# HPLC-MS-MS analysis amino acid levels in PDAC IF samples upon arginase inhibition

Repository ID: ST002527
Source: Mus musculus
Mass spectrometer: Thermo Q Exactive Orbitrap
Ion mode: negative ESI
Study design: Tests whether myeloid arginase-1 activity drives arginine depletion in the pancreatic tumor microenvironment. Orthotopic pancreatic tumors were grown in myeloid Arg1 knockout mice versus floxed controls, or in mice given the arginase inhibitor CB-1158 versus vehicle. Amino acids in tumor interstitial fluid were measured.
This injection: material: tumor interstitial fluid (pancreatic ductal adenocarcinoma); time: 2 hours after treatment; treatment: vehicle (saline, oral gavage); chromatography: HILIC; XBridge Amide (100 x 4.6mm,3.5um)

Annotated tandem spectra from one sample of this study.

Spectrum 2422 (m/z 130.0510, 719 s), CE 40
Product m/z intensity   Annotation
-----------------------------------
58.030      0.171       C2H4NO-
84.082      0.159
88.041      1.000       C3H6NO2-
130.051     0.200       precursor
Call: Composition C5H8NO3-; not identified further. Estimated probability 1.00.

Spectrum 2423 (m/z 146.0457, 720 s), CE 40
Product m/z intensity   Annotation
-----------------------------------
59.014      0.278       C2H3O2-
61.988      1.000
62.898      0.104
85.030      0.113       C4H5O2-
87.009      0.202       C3H3O3-
98.109      0.128
101.025     0.117       C4H5O3-
102.035     0.155
102.056     0.452       C4H8NO2-
128.036     0.250       C5H6NO3-
129.020     0.142       C5H5O4-
146.046     0.149       precursor
Call: Composition C5H8NO4-; not identified further. Likely class: Carboxylic acids and derivatives. Estimated probability 1.00.

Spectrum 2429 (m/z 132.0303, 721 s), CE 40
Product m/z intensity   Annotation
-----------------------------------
71.014      0.394       C3H3O2-
72.993      0.083       C2HO3-
88.041      0.057       C3H6NO2-
89.025      0.080       C3H5O3-
115.004     1.000       C4H3O4-
Call: Composition C4H6NO4-; not identified further. Likely class: Carboxylic acids and derivatives. Estimated probability 1.00.

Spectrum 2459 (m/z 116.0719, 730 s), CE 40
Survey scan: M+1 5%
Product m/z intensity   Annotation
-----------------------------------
59.014      0.013       C2H3O2-
70.935      0.012
72.045      0.016       C3H6NO-
73.030      0.063       C3H5O2-
74.025      0.050       C2H4NO2-
98.025      0.029
99.113      0.014
116.072     1.000       precursor
Call: Composition C5H10NO2-; not identified further. Estimated probability 1.00.

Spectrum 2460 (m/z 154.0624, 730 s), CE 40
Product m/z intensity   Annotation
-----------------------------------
59.014      1.000       C2H3O2-
93.046      0.031
96.970      0.018
127.027     0.011
137.036     0.022
154.062     0.051       precursor
Call: Composition C6H8N3O2-; not identified further. Estimated probability 0.99.

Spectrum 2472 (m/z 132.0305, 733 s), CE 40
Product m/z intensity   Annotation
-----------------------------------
71.014      0.348       C3H3O2-
72.993      0.081       C2HO3-
88.041      0.048       C3H6NO2-
89.025      0.050       C3H5O3-
111.060     0.026
115.004     1.000       C4H3O4-
132.030     0.034       precursor
Call: Composition C4H6NO4-; not identified further. Estimated probability 1.00.

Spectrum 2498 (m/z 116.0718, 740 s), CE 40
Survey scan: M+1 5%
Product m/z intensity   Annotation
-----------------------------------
55.041      0.010
59.014      0.019       C2H3O2-
64.973      0.013
73.030      0.069       C3H5O2-
74.025      0.045       C2H4NO2-
79.029      0.012
88.041      0.013       C3H6NO2-
98.025      0.029
116.072     1.000       precursor
Call: Composition C5H10NO2-; not identified further. Likely class: Carboxylic acids and derivatives. Estimated probability 1.00.

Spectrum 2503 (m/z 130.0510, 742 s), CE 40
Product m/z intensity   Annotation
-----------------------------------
58.030      0.122       C2H4NO-
88.041      1.000       C3H6NO2-
130.051     0.391       precursor
Call: Composition C5H8NO3-; not identified further. Likely class: Carboxylic acids and derivatives. Estimated probability 1.00.

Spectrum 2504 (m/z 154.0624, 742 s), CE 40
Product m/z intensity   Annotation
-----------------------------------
59.014      1.000       C2H3O2-
73.010      0.010
92.880      0.010
93.046      0.016
94.981      0.011
96.970      0.013
137.036     0.021
154.062     0.039       precursor
Call: Composition C6H8N3O2-; not identified further. Likely class: Carboxylic acids and derivatives. Estimated probability 0.99.

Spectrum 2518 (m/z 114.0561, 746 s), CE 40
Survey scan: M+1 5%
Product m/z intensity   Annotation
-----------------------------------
66.035      0.019       C4H4N-
71.014      0.026       C3H3O2-
72.009      0.012       C2H2NO2-
114.056     1.000       precursor
Call: Likely formula C5H9NO2 ([M-H]-, ion C5H8NO2-). Estimated probability 0.99.
Chance of each structure for C5H9NO2 [M-H]-: 4-methylazetidine-2-carboxylic acid, CC1CC(C(=O)O)N1, p=0.06 | Allylglycine, C=CCC(N)C(=O)O, p=0.06 | Proline, O=C(O)C1CCCN1, p=0.05 | not listed, p=0.83

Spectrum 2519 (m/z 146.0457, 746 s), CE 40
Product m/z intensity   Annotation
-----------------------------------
59.014      0.285       C2H3O2-
61.988      1.000
75.985      0.192
85.030      0.191       C4H5O2-
102.035     0.240
102.056     0.627       C4H8NO2-
128.036     0.272       C5H6NO3-
Call: Composition C5H8NO4-; not identified further. Likely class: Carboxylic acids and derivatives. Estimated probability 1.00.

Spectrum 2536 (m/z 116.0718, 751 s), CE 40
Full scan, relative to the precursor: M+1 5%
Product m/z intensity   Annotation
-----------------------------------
73.030      0.067       C3H5O2-
74.025      0.041       C2H4NO2-
116.072     1.000       precursor
Call: Composition C5H10NO2-; not identified further. Estimated probability 1.00.

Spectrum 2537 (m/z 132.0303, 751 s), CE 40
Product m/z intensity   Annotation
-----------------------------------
59.014      0.028
67.915      0.021
71.014      0.332       C3H3O2-
72.993      0.040       C2HO3-
88.041      0.060       C3H6NO2-
89.024      0.052       C3H5O3-
96.969      0.036
104.048     0.025
115.004     1.000       C4H3O4-
Call: Composition C4H6NO4-; not identified further. Likely class: Carboxylic acids and derivatives. Estimated probability 1.00.

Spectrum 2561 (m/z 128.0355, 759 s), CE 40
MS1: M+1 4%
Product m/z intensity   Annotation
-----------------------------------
79.066      0.011
82.030      0.021       C4H4NO-
128.035     1.000       precursor
Call: Composition C5H6NO3-; not identified further. Estimated probability 0.99.

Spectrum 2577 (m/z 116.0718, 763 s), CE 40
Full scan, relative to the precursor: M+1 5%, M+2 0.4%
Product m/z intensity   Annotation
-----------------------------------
66.901      0.011
73.030      0.065       C3H5O2-
74.025      0.046       C2H4NO2-
97.053      0.015
116.072     1.000       precursor
Call: Composition C5H10NO2-; not identified further. Estimated probability 0.91.

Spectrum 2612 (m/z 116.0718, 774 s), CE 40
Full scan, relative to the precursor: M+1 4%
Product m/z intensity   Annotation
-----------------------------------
59.014      0.016       C2H3O2-
72.046      0.014       C3H6NO-
73.030      0.047       C3H5O2-
74.025      0.056       C2H4NO2-
98.025      0.013
116.072     1.000       precursor
Call: Composition C5H10NO2-; not identified further. Likely class: Carboxylic acids and derivatives. Estimated probability 1.00.

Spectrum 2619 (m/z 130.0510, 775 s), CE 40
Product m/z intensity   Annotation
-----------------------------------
86.061      0.132       C4H8NO-
88.041      1.000       C3H6NO2-
112.040     0.102       C5H6NO2-
130.051     0.232       precursor
Call: Composition C5H8NO3-; not identified further. Estimated probability 1.00.

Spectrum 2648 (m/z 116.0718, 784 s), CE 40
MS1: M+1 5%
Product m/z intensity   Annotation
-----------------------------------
59.014      0.027       C2H3O2-
72.046      0.021       C3H6NO-
73.030      0.067       C3H5O2-
74.025      0.059       C2H4NO2-
98.025      0.026
116.072     1.000       precursor
Call: Composition C5H10NO2-; not identified further. Likely class: Carboxylic acids and derivatives. Estimated probability 1.00.

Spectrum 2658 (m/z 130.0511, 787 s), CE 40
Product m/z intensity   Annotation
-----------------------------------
51.076      0.078
68.085      0.102
86.062      0.093       C4H8NO-
88.041      1.000       C3H6NO2-
130.051     0.233       precursor
Call: Composition C5H8NO3-; not identified further. Likely class: Carboxylic acids and derivatives. Estimated probability 1.00.

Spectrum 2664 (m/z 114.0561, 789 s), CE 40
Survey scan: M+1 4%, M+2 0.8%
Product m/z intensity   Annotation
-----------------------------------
66.035      0.016       C4H4N-
71.014      0.039       C3H3O2-
86.898      0.013
114.056     1.000       precursor
Call: Composition C5H8NO2-; not identified further. Estimated probability 0.92.

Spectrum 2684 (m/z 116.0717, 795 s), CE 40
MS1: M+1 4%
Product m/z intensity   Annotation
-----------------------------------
59.014      0.020       C2H3O2-
72.046      0.024       C3H6NO-
73.030      0.075       C3H5O2-
74.025      0.044       C2H4NO2-
79.878      0.013
98.024      0.024
116.072     1.000       precursor
Call: Composition C5H10NO2-; not identified further. Estimated probability 1.00.

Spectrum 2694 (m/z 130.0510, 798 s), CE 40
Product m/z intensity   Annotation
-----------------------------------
86.061      0.154       C4H8NO-
88.041      1.000       C3H6NO2-
99.047      0.136
130.051     0.285       precursor
Call: Composition C5H8NO3-; not identified further. Likely class: Carboxylic acids and derivatives. Estimated probability 0.99.

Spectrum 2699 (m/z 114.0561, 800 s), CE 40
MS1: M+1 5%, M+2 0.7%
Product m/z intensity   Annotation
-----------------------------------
66.035      0.023       C4H4N-
67.060      0.013
71.014      0.035       C3H3O2-
81.117      0.011
114.056     1.000       precursor
Call: Composition C5H8NO2-; not identified further. Estimated probability 0.91.

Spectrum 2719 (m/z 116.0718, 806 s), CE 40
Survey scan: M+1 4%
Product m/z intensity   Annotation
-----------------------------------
59.014      0.025       C2H3O2-
72.045      0.023       C3H6NO-
73.030      0.061       C3H5O2-
74.025      0.035       C2H4NO2-
98.025      0.022
99.009      0.012
99.926      0.016
111.859     0.012
116.072     1.000       precursor
Call: Composition C5H10NO2-; not identified further. Likely class: Carboxylic acids and derivatives. Estimated probability 1.00.

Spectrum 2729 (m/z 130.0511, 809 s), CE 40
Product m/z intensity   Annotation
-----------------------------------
62.976      0.092
84.082      0.115
86.062      0.149       C4H8NO-
88.041      1.000       C3H6NO2-
130.051     0.185       precursor
Call: Composition C5H8NO3-; not identified further. Likely class: Carboxylic acids and derivatives. Estimated probability 0.99.

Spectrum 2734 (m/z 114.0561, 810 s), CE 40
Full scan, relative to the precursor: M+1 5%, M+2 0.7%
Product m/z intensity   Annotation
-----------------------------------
66.035      0.019       C4H4N-
71.014      0.034       C3H3O2-
72.009      0.015       C2H2NO2-
79.906      0.013
114.056     1.000       precursor
Call: Likely formula C5H9NO2 ([M-H]-, ion C5H8NO2-). Likely class: Carboxylic acids and derivatives. Estimated probability 0.98.
Chance of each structure for C5H9NO2 [M-H]-: 4-methylazetidine-2-carboxylic acid, CC1CC(C(=O)O)N1, p=0.06 | Allylglycine, C=CCC(N)C(=O)O, p=0.06 | Proline, O=C(O)C1CCCN1, p=0.05 | not listed, p=0.83

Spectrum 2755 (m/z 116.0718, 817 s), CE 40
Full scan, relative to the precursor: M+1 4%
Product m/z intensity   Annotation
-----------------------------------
57.957      0.014
59.014      0.013       C2H3O2-
72.046      0.022       C3H6NO-
73.030      0.073       C3H5O2-
74.025      0.029       C2H4NO2-
98.025      0.018
116.072     1.000       precursor
Call: Composition C5H10NO2-; not identified further. Estimated probability 1.00.

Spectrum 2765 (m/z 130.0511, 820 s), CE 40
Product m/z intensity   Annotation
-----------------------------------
86.062      0.134       C4H8NO-
88.041      1.000       C3H6NO2-
99.047      0.085
112.041     0.097       C5H6NO2-
130.051     0.243       precursor
Call: Composition C5H8NO3-; not identified further. Estimated probability 0.99.

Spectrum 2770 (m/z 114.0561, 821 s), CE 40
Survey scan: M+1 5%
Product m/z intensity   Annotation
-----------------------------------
66.035      0.015       C4H4N-
71.014      0.031       C3H3O2-
71.892      0.012
114.056     1.000       precursor
Call: Composition C5H8NO2-; not identified further. Estimated probability 0.92.
